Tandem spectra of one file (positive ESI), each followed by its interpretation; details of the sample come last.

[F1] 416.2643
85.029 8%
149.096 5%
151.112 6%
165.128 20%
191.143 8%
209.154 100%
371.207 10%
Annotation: The ion is C21H38NO7+. (p = 0.94).
Assigned peaks: 85.029 C4H5O2+ | 149.096 C10H13O+ | 151.112 C10H15O+ | 165.128 C11H17O+ | 191.143 C13H19O+ | 209.154 C13H21O2+ | 371.207 C19H31O7+ (C2H7N lost)

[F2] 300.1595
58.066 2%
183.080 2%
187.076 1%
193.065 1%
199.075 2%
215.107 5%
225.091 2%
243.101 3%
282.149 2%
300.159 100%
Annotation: Level 2: Codeine | C18H21NO3 | [M+H]+ | COc1ccc2c3c1OC1C(O)C=CC4C(C2)N(C)CCC341.
Assigned peaks: 58.066 C3H8N+ | 183.080 C13H11O+ | 187.076 C12H11O2+ | 199.075 C13H11O2+ | 215.107 C14H15O2+ (C4H7NO lost) | 225.091 C15H13O2+ (C3H9NO lost) | 243.101 C15H15O3+ (C3H7N lost) | 282.149 C18H20NO2+ (H2O lost) | 300.159 C18H22NO3+ (precursor)

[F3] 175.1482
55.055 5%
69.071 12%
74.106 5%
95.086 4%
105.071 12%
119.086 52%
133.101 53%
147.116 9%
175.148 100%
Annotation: The ion is C13H19+. (p = 1.00).
Structure candidates for C13H20O [M+H-H2O]+, most likely first: 12% 2,5,5-trimethyl-1,3,6,7-tetrahydronaphthalen-2-ol, CC1(O)CC=C2C(=CCCC2(C)C)C1 | 3% CC1=CC2=CC(O)CC(C)(C)C2CC1 (in silico) | 85% something else
Assigned peaks: 55.055 C4H7+ | 69.071 C5H9+ | 95.086 C7H11+ (C6H8 lost) | 105.071 C8H9+ (C5H10 lost) | 119.086 C9H11+ (C4H8 lost) | 133.101 C10H13+ (C3H6 lost) | 147.116 C11H15+ (C2H4 lost) | 175.148 C13H19+ (precursor)

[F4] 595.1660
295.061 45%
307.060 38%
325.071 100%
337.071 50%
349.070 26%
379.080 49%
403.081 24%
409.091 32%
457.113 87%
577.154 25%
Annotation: [M+H]+, C27H30O15, c1c(-c2ccc(O)cc2)oc2c(C3OC(CO)C(O)C(O)C3O)c(O)c(C3OC(CO)C(O)C(O)C3O)c(O)c2c1=O, Vicenin 2 [level 2] Ambiguous: 5,7-dihydroxy-3-(4-hydroxyphenyl)-6,8-bis[3,4,5-trihydroxy-6-(hydroxymethyl)oxan-2-yl]chromen-4-one (O=c1c(-c2ccc(O)cc2)coc2c(C3OC(CO)C(O)C(O)C3O)c(O)c(C3OC(CO)C(O)C(O)C3O)c(O)c12) fits too.
Assigned peaks: 295.061 C17H11O5+ | 307.060 C18H11O5+ | 325.071 C18H13O6+ | 337.071 C19H13O6+ | 457.113 C23H21O10+

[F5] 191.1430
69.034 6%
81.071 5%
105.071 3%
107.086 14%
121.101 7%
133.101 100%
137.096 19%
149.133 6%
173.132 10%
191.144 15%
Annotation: The ion is C13H19O+. (p = 1.00).
Structure candidates, most likely first: 9% CC1=CC(=O)CC(C)(C)C1C=CC(C)O as [M+H-H2O]+ | 5% 4-(2,6,6-Trimethylcyclohexa-1,3-dienyl)but-3-en-2-one, CC(=O)C=CC1=C(C)C=CCC1(C)C as [M+H]+ | 4% CC(=O)C=CC1C(C)=CCC(O)C1(C)C as [M+H-H2O]+ | 3% Megastigmatrienone, C=CC=CC1C(C)=CC(=O)CC1(C)C as [M+H]+ | 79% something else
Assigned peaks: 69.034 C4H5O+ | 81.071 C6H9+ | 107.086 C8H11+ (C5H8O lost) | 121.101 C9H13+ (C4H6O lost) | 133.101 C10H13+ (C3H6O lost) | 137.096 C9H13O+ (C4H6 lost) | 149.133 C11H17+ (C2H2O lost) | 191.144 C13H19O+ (precursor)
